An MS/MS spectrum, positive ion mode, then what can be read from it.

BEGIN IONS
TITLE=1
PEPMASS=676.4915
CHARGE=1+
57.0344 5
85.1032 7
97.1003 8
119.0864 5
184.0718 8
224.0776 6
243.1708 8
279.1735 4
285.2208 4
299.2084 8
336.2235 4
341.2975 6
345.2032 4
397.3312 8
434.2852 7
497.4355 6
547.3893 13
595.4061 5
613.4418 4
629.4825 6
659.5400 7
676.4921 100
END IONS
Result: phosphatidylcholine; PC 28:1; C36H70NO8P; [M+H]+. Only the total of carbons and double bonds is known. It comes off at 9.9 min.
Peaks:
- 97.1003 = C7H13+
- 279.1735 = C20H23O+
- 285.2208 = C20H29O+
- 397.3312 = C24H45O4+
- 497.4355 = C34H57O2+
- 547.3893 = C33H56O4P+
- 595.4061 = C34H60O6P+
- 613.4418 = C34H64NO6P+•
- 676.4921 = C36H71NO8P+ (precursor)

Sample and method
Organism or sample type: Tunicata
MS platform: 6545 Q-TOF LC/MS
Study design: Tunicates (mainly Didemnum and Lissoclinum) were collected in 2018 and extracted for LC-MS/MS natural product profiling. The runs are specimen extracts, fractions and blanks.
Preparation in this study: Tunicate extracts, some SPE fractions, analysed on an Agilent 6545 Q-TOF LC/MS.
Method: Agilent 6545 Q-TOF LC/MS
Material: tunicate
Data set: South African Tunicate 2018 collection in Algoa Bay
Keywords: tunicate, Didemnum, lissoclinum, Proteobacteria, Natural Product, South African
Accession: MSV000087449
